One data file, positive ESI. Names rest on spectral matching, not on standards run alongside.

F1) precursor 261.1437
strong (>30%): 86.0966 [C5H12N+]
medium (5-30%): 148.0606 [C5H10NO4+] 261.1442 [precursor] 130.0501 [C5H8NO3+]
weak (<5%): 98.9843 84.0446 [C4H6NO+]
Call: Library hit: Leu-Glu; C11H20N2O5; [M+H]+; CC(C)CC(N)C(=O)NC(CCC(=O)O)C(=O)O. Ambiguous: Isoleucylglutamate (CCC(C)C(N)C(=O)NC(CCC(=O)O)C(=O)O) fits too. RT = 43 s

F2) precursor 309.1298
strong (>30%): 273.1085 [C11H17N2O6+] 130.0500 [C5H8NO3+] 225.0873 [C10H13N2O4+] 208.0607 [C10H10NO4+] 291.1191 [C11H19N2O7+] 136.0620 97.0285 [C5H5O2+]
medium (5-30%): 309.1296 [precursor] 84.0446 [C4H6NO+] 256.0819 [C11H14NO6+] 81.0338 [C5H5O+] 147.0766 [C5H11N2O3+] 238.0713 [C11H12NO5+] 237.0873 [C11H13N2O4+] 142.0501 [C6H8NO3+] 192.0658 [C10H10NO3+] 157.0611 [C6H9N2O3+] 226.0713 [C10H12NO5+] 268.1047 209.0923 [C10H13N2O3+] 255.0981 [C11H15N2O5+] 180.0869 [C6H14NO5+] 162.0553 [C9H8NO2+] 180.0659 [C9H10NO3+] 111.0443 [C6H7O2+] 114.0552 [C5H8NO2+] 176.0709 [C10H10NO2+] 126.0552 [C6H8NO2+]
Call: Ion C11H21N2O8+, likely [M+H]+ of C11H20N2O8; structure open. RT = 43 s.
Possible structures for C11H20N2O8 [M+H]+ (probability): NC(=O)CCC(NCC(=O)C(O)C(O)C(O)CO)C(=O)O, p=0.45 | NC(=O)CCC(NC(C=O)C(O)C(O)C(O)CO)C(=O)O (in silico), p=0.03 | other, p=0.52

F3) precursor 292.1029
strong (>30%): 130.0501 [C5H8NO3+] 292.1028 [precursor]
medium (5-30%): 84.0446 [C4H6NO+] 226.0714 [C10H12NO5+] 274.0918 [C11H16NO7+] 97.0285 [C5H5O2+] 148.0607 [C5H10NO4+] 246.0970 [C10H16NO6+] 114.0551 [C5H8NO2+] 127.0393 [C6H7O3+] 208.0608 [C10H10NO4+] 85.0286 [C4H5O2+] 142.0500 [C6H8NO3+] 160.0610 [C6H10NO4+] 102.0550 [C4H8NO2+] 159.0918 69.0338 [C4H5O+] 130.0226
weak (<5%): 126.0553 [C6H8NO2+] 159.1120 161.0693 180.0656 [C9H10NO3+] 143.0576 256.0817 172.0603 97.0395 275.1029 158.0170
Call: Composition C11H18NO8+; not identified further. RT = 45 s

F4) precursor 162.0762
strong (>30%): 84.0446 [C4H6NO+] 116.0707 [C5H10NO2+] 130.0500 [C5H8NO3+]
medium (5-30%): 162.0763 [precursor] 120.0656 145.0497 [C6H9O4+] 56.0500 [C3H6N+] 102.0551 [C4H8NO2+] 74.0604
weak (<5%): 144.0656 [C6H10NO3+] 98.0601 [C5H8NO+]
Call: Neutral formula C6H11NO4 ([M+H]+); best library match Glutamic acid gamma methyl ester, SMILES COC(=O)CCC(N)C(=O)O. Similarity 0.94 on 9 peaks. RT = 46 s

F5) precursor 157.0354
strong (>30%): 79.0215 [C2H7OS+] 139.0028
medium (5-30%): 111.0078 68.9975
weak (<5%): 129.0183
Call: Composition C4H13O2S2+; not identified further. RT = 47 s

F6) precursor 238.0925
strong (>30%): 220.0820 [C8H14NO6+]
medium (5-30%): 238.0928 [precursor] 90.0551 [C3H8NO2+] 160.0607 [C6H10NO4+] 202.0708 [C8H12NO5+] 221.0117 73.0288 [C3H5O2+] 156.0656 [C7H10NO3+] 148.9902 87.0443 [C4H7O2+] 202.0169 154.0500 [C7H8NO3+] 192.0663 142.0501 [C6H8NO3+] 192.0325 184.0069 120.9956 174.0223 120.0116
weak (<5%): 184.0609 [C8H10NO4+] 129.0185 [C5H5O4+] 72.0448 [C3H6NO+] 102.9847 138.0553 [C7H8NO2+] 100.0395
Call: Ion C8H16NO7+, likely [M+H]+ of C8H15NO7; structure open. RT = 49 s.
Possible structures for C8H15NO7 [M+H]+ (probability): 2-(2,3,4,5,6-pentahydroxyhexylideneamino)acetic acid, O=C(O)CN=CC(O)C(O)C(O)C(O)CO, p=0.07 | CC(NC(=O)C(O)C(O)C(O)CO)C(=O)O (in silico), p=0.06 | O=CC(NCC(=O)O)C(O)C(O)C(O)CO, p=0.06 | other, p=0.81

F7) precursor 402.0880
strong (>30%): 129.0184 [C5H5O4+] 210.0611 [C6H12NO7+] 175.0240 [C6H7O6+] 147.0290 [C5H7O5+] 193.0345 [C6H9O7+] 157.0133 [C6H5O5+]
medium (5-30%): 139.0029
weak (<5%): 134.0448 68.9976 [C3HO2+] 111.0079 86.0965
Call: Composition C12H20NO14+; not identified further. RT = 49 s

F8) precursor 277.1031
strong (>30%): 148.0607 [C5H10NO4+] 130.0501 [C5H8NO3+] 84.0446 [C4H6NO+]
medium (5-30%): 102.0552 [C4H8NO2+] 277.1037 [precursor] 214.0715 [C9H12NO5+] 260.0781 115.0396 259.0924 [C10H15N2O6+] 168.0662 [C8H10NO3+]
weak (<5%): 241.0833 86.0970 79.0219 129.1026 84.0814 [C5H10N+] 196.0610 [C9H10NO4+]
Call: C10H16N2O7, seen as [M+H]+. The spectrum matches .gamma.-Glutamyl-L-glutamic Acid, O=C(O)C(N)CCC(=O)NC(CCC(=O)O)C(=O)O (MSI level 2). RT = 50 s

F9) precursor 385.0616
strong (>30%): 129.0184 [C5H5O4+] 147.0291 [C5H7O5+] 157.0135 [C6H5O5+]
medium (5-30%): 139.0028 175.0241 [C6H7O6+] 111.0079 [C5H3O3+]
weak (<5%): 68.9975 [C3HO2+]
Call: Composition C12H17O14+; not identified further. RT = 53 s

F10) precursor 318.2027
strong (>30%): 86.0966 [C5H12N+] 72.0812 [C4H10N+] 185.1651 [C10H21N2O+]
medium (5-30%): 171.1494 [C9H19N2O+] 157.1338 [C8H17N2O+] 213.1601 [C11H21N2O2+] 199.1443 [C10H19N2O2+] 143.1181 [C7H15N2O+] 201.1236 [C9H17N2O3+] 148.0605 [C5H10NO4+] 197.1291 [C10H17N2O2+] 185.1297 [C9H17N2O2+]
weak (<5%): 219.1343 102.0551 171.1133 205.1182 130.0502 300.1951
Call: Ion C14H28N3O5+, likely [M+H]+ of C14H27N3O5; structure open. Likely class: Polypeptides. RT = 57 s

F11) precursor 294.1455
strong (>30%): 120.0810 [C8H10N+] 147.0767 [C5H11N2O3+] 130.0501 [C5H8NO3+]
medium (5-30%): 294.1456 [precursor] 276.1447 138.0552 [C7H8NO2+] 258.1342 230.1391 277.1188 [C14H17N2O4+] 84.0446 [C4H6NO+] 248.1495 165.1025 [C9H13N2O+]
weak (<5%): 86.0967 [C5H12N+] 132.1023
Call: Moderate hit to Phe-Gln, C(CCC(N)=O)(NC(=O)C(N)Cc1ccccc1)C(=O)O; C14H19N3O4 as [M+H]+. The formula is firmer than the structure. RT = 58 s

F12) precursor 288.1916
strong (>30%): 86.0967 [C5H12N+] 72.0812 [C4H10N+] 185.1652 [C10H21N2O+]
medium (5-30%): 213.1602 [C11H21N2O2+] 143.1181 [C7H15N2O+] 175.1075 [C7H15N2O3+] 171.1494 [C9H19N2O+] 242.0598 171.1132 [C8H15N2O2+] 189.1235 [C8H17N2O3+] 199.1441 [C10H19N2O2+]
Call: Ion C13H26N3O4+, likely [M+H]+ of C13H25N3O4; structure open. RT = 58 s.
Possible structures for C13H25N3O4 [M+H]+ (probability): Ile-Val-Gly, CCC(C)C(N)C(=O)NC(C(=O)NCC(=O)O)C(C)C, p=0.43 | Val-Ile-Gly, CCC(C)C(NC(=O)C(N)C(C)C)C(=O)NCC(=O)O, p=0.04 | other, p=0.53

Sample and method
Instrument: Q Exactive
This injection: material: Tomato; method: reverse phase C18, positive ESI, Q Exactive; extract: methanol-water 1:1
Dataset: Burger ingredients common human diet
Repository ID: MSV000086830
